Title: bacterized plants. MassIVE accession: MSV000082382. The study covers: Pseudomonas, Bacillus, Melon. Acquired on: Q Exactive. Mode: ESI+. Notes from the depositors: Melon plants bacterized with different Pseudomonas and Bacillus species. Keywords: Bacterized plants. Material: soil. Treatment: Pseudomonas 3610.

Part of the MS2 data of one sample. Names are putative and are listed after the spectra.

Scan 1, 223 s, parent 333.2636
- 25-100%: 81.0701 [C6H9+] 95.0856 [C7H11+] 109.1012 [C8H13+] 261.2213 [C18H29O+ loss of H8O4] 279.2318 [C18H31O2+ loss of 3 H2O]
- 5-25%: 83.0857 [C6H11+] 93.0699 [C7H9+] 97.1013 [C7H13+] 107.0856 [C8H11+] 121.1012 123.1168 [C9H15+] 133.1012 [C10H13+] 135.1168 [C10H15+] 137.1325 [C10H17+] 147.1169 [C11H15+] 161.1327 [C12H17+] 243.2108 [C18H27+ loss of H10O5] 297.2421 [C18H33O3+ loss of 2 H2O]
Scan 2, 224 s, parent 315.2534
- 25-100%: 81.0701 [C6H9+] 95.0856 [C7H11+] 109.1013 [C8H13+] 261.2218 [C18H29O+ loss of 3 H2O] 279.2316 [C18H31O2+ loss of 2 H2O]
- 5-25%: 93.0701 [C7H9+] 97.1012 [C7H13+] 107.0856 [C8H11+] 119.0857 [C9H11+] 121.1010 123.1165 [C9H15+] 133.1015 [C10H13+] 135.1164 [C10H15+] 137.1329 [C10H17+] 147.1169 [C11H15+] 149.1328 [C11H17+] 243.2111 [C18H27+ loss of H8O4] 297.2418 [C18H33O3+ loss of H2O]
Scan 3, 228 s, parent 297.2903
- 25-100%: 238.2169 [C15H28NO+ loss of C3H9N] 297.2900 [C18H37N2O+ (precursor)]
- 5-25%: 167.1433 [C11H19O+] 232.9284
- 0-5%: 83.0858 [C6H11+] 95.0855 107.0853 [C8H11+] 109.1014 [C8H13+] 111.0806 149.1322 195.1495 222.9442 250.9382
Scan 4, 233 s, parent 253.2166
- 25-100%: 81.0701 [C6H9+] 83.0858 [C6H11+] 93.0700 [C7H9+] 95.0857 [C7H11+] 97.1013 [C7H13+] 107.0857 [C8H11+] 109.1013 [C8H13+] 111.1169 [C8H15+] 119.0857 [C9H11+] 121.1013 123.1168 [C9H15+] 133.1013 [C10H13+] 135.1169 [C10H15+] 147.1169 161.1327 217.1955 [C16H25+ loss of 2 H2O] 235.2059 [C16H27O+ loss of H2O] 253.2163 [C16H29O2+ (precursor)]
Scan 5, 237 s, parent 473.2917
- 25-100%: 189.0913 [C12H13O2+] 201.0910 [C13H13O2+]
- 5-25%: 95.0857 [C7H11+] 107.0857 [C8H11+] 111.0805 [C7H11O+] 121.1013 133.1012 [C10H13+] 135.1171 [C10H15+] 145.1015 [C11H13+] 149.0963 [C10H13O+] 151.1118 [C10H15O+] 161.0963 [C11H13O+] 175.0750 [C11H11O2+] 177.0908 [C11H13O2+] 281.1539 [C19H21O2+]
- 0-5%: 93.0700 [C7H9+] 183.0809 [C13H11O+] 279.1382
Scan 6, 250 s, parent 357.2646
- 25-100%: 81.0702 [C6H9+] 95.0857 [C7H11+] 109.1014 [C8H13+] 121.1016 135.1172 [C10H15+] 261.2211 [C18H29O+ loss of C2H8O4] 279.2314 [C18H31O2+ loss of C2H6O3]
- 5-25%: 83.0857 [C6H11+] 93.0700 [C7H9+] 105.0701 [C8H9+] 107.0857 [C8H11+] 119.0858 123.1168 [C9H15+] 133.1014 137.1332 [C10H17+] 147.1171 161.1328 357.2610 [C20H37O5+ (precursor)]
Scan 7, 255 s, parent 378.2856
- 25-100%: 275.2007 [C18H27O2+] 293.2112 [C18H29O3+ loss of CH11NO3] 307.2270 [C19H31O3+ loss of H9NO3] 325.2373 [C19H33O4+ loss of 2 H2O + NH3] 378.2808
- 5-25%: 81.0701 [C6H9+] 95.0856 [C7H11+] 107.0857 [C8H11+] 109.1012 [C8H13+] 121.1012 133.1015 [C10H13+] 149.0966 [C10H13O+] 167.1068 [C10H15O2+] 173.1329 [C13H17+] 239.1795 257.1899 265.2164 [C17H29O2+] 289.2164 [C19H29O2+ loss of H11NO4]
Scan 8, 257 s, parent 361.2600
- 25-100%: 275.2008 [C18H27O2+ loss of CH10O4] 293.2112 [C18H29O3+ loss of CH8O3]
- 5-25%: 81.0702 [C6H9+] 93.0699 [C7H9+] 95.0856 [C7H11+] 107.0857 [C8H11+] 109.1013 [C8H13+] 121.1012 133.1012 [C10H13+] 145.1016 [C11H13+] 147.1170 [C11H15+] 149.0963 [C10H13O+] 153.0915 [C9H13O2+] 167.1066 [C10H15O2+] 257.1898 [C18H25O+] 265.2160 [C17H29O2+ loss of C2H8O4] 307.2272 [C19H31O3+ loss of 3 H2O] 325.2397 [C19H33O4+ loss of 2 H2O]
Scan 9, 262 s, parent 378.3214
- 25-100%: 95.0856 [C7H11+] 279.2319 [C18H31O2+ loss of C2H13NO3] 297.2425 [C18H33O3+ loss of C2H11NO2]
- 5-25%: 81.0702 [C6H9+] 109.1015 [C8H13+] 123.1169 [C9H15+] 161.1331 [C12H17+] 179.1434 [C12H19O+] 243.2113 261.2229 [C18H29O+] 315.1939 329.2707 [C19H37O4+ loss of CH7NO] 361.2039
- 0-5%: 119.0855 [C9H11+] 137.1328 [C10H17+] 147.1169 [C11H15+] 173.1336 [C13H17+] 311.2584 [C19H35O3+ loss of CH9NO2]
Scan 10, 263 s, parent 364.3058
- 25-100%: 81.0701 [C6H9+] 95.0857 [C7H11+] 279.2321 [C18H31O2+ loss of CH11NO3]
- 5-25%: 109.1014 [C8H13+] 121.1014 123.1170 [C9H15+] 147.1169 [C11H15+] 149.1323 [C11H17+] 159.1177 [C12H15+] 161.1323 [C12H17+] 173.1326 [C13H17+] 243.2104 261.2220 [C18H29O+] 283.1712 297.2437 [C18H33O3+ loss of CH9NO2] 301.1794 311.2558 329.2097
Scan 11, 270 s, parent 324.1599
- 25-100%: 233.0964 [C17H13O+ loss of C3H9NO2] 250.1232 [C17H16NO+ loss of C3H6O2] 265.1226 [C18H17O2+ loss of C2H5NO]
- 5-25%: 218.0726 [C16H10O+•] 234.1043 250.0987 [C17H14O2+•] 324.1612 [C20H22NO3+ (precursor)]
- 0-5%: 111.0438 194.8102 202.0779 221.0965 [C16H13O+] 223.1361 235.0757 236.0842 261.1841 289.1810 292.1320 307.1906
Scan 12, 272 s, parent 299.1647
- 25-100%: 221.1329 [C17H17+ loss of C2H6O3] 249.1277 [C18H17O+ loss of CH6O2] 299.1640 [C19H23O3+ (precursor)]
- 5-25%: 206.1092 225.1281 [C16H17O+ loss of C3H6O2] 229.0860 [C14H13O3+ loss of C5H10] 281.1530 [C19H21O2+ loss of H2O]
- 0-5%: 83.0858 95.0858 107.0855 121.1015 145.1014 151.0761 221.1547 223.1121 239.1426 [C17H19O+ loss of C2H4O2] 249.1845 253.1596
Scan 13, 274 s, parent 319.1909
- 25-100%: 205.0863 [C12H13O3+] 231.1020 [C14H15O3+ loss of C5H12O] 257.1903 [C18H25O+ loss of CH2O3] 283.1694 [C19H23O2+ loss of 2 H2O] 301.1800 [C19H25O3+ loss of H2O]
- 5-25%: 201.1278 [C14H17O+] 203.1071 [C13H15O2+] 215.1435 [C15H19O+] 233.1176 [C14H17O3+ loss of C5H10O] 241.1232 [C16H17O2+ loss of C3H10O2] 265.1588 [C19H21O+ loss of 3 H2O] 319.1901 [C19H27O4+ (precursor)]
- 0-5%: 173.0965 207.1027 [C12H15O3+] 213.1282 217.0871 259.1335 301.2109
Scan 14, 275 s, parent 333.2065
- 25-100%: 98.9844 255.1382 [C17H19O2+ loss of C3H10O2] 315.1956 [C20H27O3+ loss of H2O] 333.2059 [C20H29O4+ (precursor)]
- 5-25%: 161.1325 [C12H17+] 173.1328 [C13H17+] 176.9896 229.1957 [C17H25+] 233.1182 [C14H17O3+] 241.1960 [C18H25+ loss of C2H4O4] 269.1895 [C19H25O+ loss of CH2O2 + H2O] 297.1858 [C20H25O2+ loss of 2 H2O] 315.1621
- 0-5%: 95.0856 [C7H11+] 100.9888 145.1012 213.1276 301.1776
Scan 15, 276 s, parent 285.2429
- 25-100%: 81.0702 [C6H9+] 83.0858 [C6H11+] 93.0700 [C7H9+] 95.0857 [C7H11+] 97.1013 [C7H13+] 107.0857 [C8H11+] 109.1013 [C8H13+] 111.1169 [C8H15+] 119.0857 [C9H11+] 121.1013 123.1169 [C9H15+] 133.1014 [C10H13+] 135.1170 [C10H15+] 147.1170 [C11H15+] 161.1329 217.1956 [C16H25+ loss of CH8O3] 235.2061 [C16H27O+ loss of CH6O2]
- 5-25%: 97.0650 [C6H9O+]
Scan 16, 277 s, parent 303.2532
- 25-100%: 81.0702 [C6H9+] 83.0858 [C6H11+] 95.0857 [C7H11+] 97.1013 [C7H13+] 107.0857 [C8H11+] 109.1014 [C8H13+] 111.1169 [C8H15+] 121.1013 133.1014 [C10H13+] 135.1170 [C10H15+] 147.1169 [C11H15+] 161.1328 [C12H17+] 217.1956 [C16H25+ loss of CH10O4] 235.2061 [C16H27O+ loss of CH8O3] 253.2168 [C16H29O2+ loss of CH6O2]
- 5-25%: 93.0700 [C7H9+] 119.0857 [C9H11+] 123.1170 [C9H15+]
Scan 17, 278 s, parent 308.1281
- 25-100%: 249.0913 [C17H13O2+ loss of C2H5NO]
- 5-25%: 191.0859 [C15H11+] 219.0809 [C16H11O+ loss of C3H7NO2] 308.1282 [C19H18NO3+ (precursor)]
- 0-5%: 86.0600 236.1079 [C16H14NO+ loss of C3H4O2] 266.1174 [C17H16NO2+ loss of C2H2O]
Scan 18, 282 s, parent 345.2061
- 25-100%: 203.1068 [C13H15O2+] 345.2060 [C21H29O4+ (precursor)]
- 5-25%: 171.0810 [C12H11O+] 215.1073 [C14H15O2+] 227.1437 [C16H19O+] 285.1848 [C19H25O2+ loss of C2H4O2]
- 0-5%: 81.0701 95.0858 107.0860 135.1169 145.1016 157.1015 159.1171 229.1214 267.1746 277.2166 309.1872 327.1960
Scan 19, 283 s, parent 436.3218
- 25-100%: 132.0809 [C9H10N+] 418.3111 [C29H40NO+ loss of H2O] 436.3217 [C29H42NO2+ (precursor)]
- 0-5%: 120.1150 121.1010 146.0961 [C10H12N+] 150.0911 384.7121 395.2249 400.3006
Scan 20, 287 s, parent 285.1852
- 25-100%: 85.0650 [C5H9O+] 225.1277 [C16H17O+ loss of C3H8O] 267.1743 [C19H23O+ loss of H2O] 285.1848 [C19H25O2+ (precursor)]
- 5-25%: 155.0856 [C12H11+] 187.1125 [C13H15O+ loss of C6H10O] 197.0968 [C14H13O+ loss of C5H12O] 197.1322 [C15H17+ loss of C4H8O2] 207.1167 [C16H15+ loss of C3H10O2] 224.1196 [C16H16O+•] 239.1435 [C17H19O+ loss of C2H6O]
- 0-5%: 133.1007 183.1172 209.0964 225.0937 229.1586 239.1809 267.1429

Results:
1 (333.2636): Likely formula C18H36O5 ([M+H]+, ion C18H37O5+).
2 (315.2534): Likely formula C18H34O4 ([M+H]+, ion C18H35O4+).
Possible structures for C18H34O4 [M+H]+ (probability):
- 18-hydroxy-(9,10)-epoxy-octadecanoate, O=C(O)CCCCCCCC1OC1CCCCCCCCO, p=10%
- other, p=90%
3 (297.2903): Ion formula C18H37N2O+; adduct and structure open.
4 (253.2166): Ion formula C16H29O2+; adduct and structure open.
5 (473.2917): Ion formula C28H41O6+; adduct and structure open.
6 (357.2646): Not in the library, but it fragments like Avocadene 2-acetate (C=CCCCCCCCCCCCC(O)CC(CO)OC(C)=O) offset by +27.9949 = +CO. Likely C20H36O5, observed as [M+H]+. Treat the relationship as a lead only.
7 (378.2856): Likely formula C19H36O6 ([M+NH4]+, ion C19H40NO6+).
8 (361.2600): Likely formula C19H36O6 ([M+H]+, ion C19H37O6+).
9 (378.3214): Likely formula C20H40O5 ([M+NH4]+, ion C20H44NO5+).
10 (364.3058): Likely formula C19H38O5 ([M+NH4]+, ion C19H42NO5+).
11 (324.1599): Likely formula C20H21NO3 ([M+H]+, ion C20H22NO3+).
Possible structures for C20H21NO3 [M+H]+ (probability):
- N-Acetylnornuciferine, COc1cc2c3c(c1OC)-c1ccccc1CC3N(C(C)=O)CC2, p=36%
- N-[2-(3,4-dimethoxyphenanthren-1-yl)ethyl]acetamide, COc1cc(CCNC(C)=O)c2ccc3ccccc3c2c1OC, p=4%
- other, p=60%
12 (299.1647): Ion formula C19H23O3+; adduct and structure open.
13 (319.1909): Likely formula C19H26O4 ([M+H]+, ion C19H27O4+).
14 (333.2065): Likely formula C20H28O4 ([M+H]+, ion C20H29O4+).
Possible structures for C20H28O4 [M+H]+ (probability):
- CC1=C(C=O)CC2C1(C)CCC(C)C2(C)CCC1=CC(=O)OC1O, p=7%
- cespitularin D, C=C1CCC2CCC3=C(C(O)(CC(C)=CC(O)C1)OC3=O)C2(C)C, p=4%
- other, p=89%
15 (285.2429): Ion formula C17H33O3+; adduct and structure open. Likely class: Fatty Acyls.
16 (303.2532): Likely formula C17H34O4 ([M+H]+, ion C17H35O4+).
Possible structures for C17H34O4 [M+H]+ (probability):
- methyl 10,16-dihydroxyhexadecanoate, COC(=O)CCCCCCCCC(O)CCCCCCO, p=28%
- methyl 9,16-dihydroxyhexadecanoate, COC(=O)CCCCCCCC(O)CCCCCCCO, p=14%
- methyl 7,16-dihydroxyhexadecanoate, COC(=O)CCCCCC(O)CCCCCCCCCO, p=4%
- methyl 8,16-dihydroxyhexadecanoate, COC(=O)CCCCCCC(O)CCCCCCCCO, p=3%
- other, p=51%
17 (308.1281): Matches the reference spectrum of N-acetylanonaine. Formula C19H17NO3, ion [M+H]+, structure CC(=O)N1CCc2cc3c(c4c2C1Cc1ccccc1-4)OCO3.
18 (345.2061): Ion formula C21H29O4+; adduct and structure open.
19 (436.3218): Likely formula C29H41NO2 ([M+H]+, ion C29H42NO2+).
Possible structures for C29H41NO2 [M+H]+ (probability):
- CC(=O)C1C(c2ccc(N(C)C)cc2)CC2C3CC=C4CC(O)CCC4(C)C3CCC21C, p=12%
- CN(C)c1ccc(C2CC3(C)C(CCC3(O)C=CCO)C3CCC4=CCCCC4C23)cc1, p=5%
- other, p=83%
20 (285.1852): Ion formula C19H25O2+; adduct and structure open.
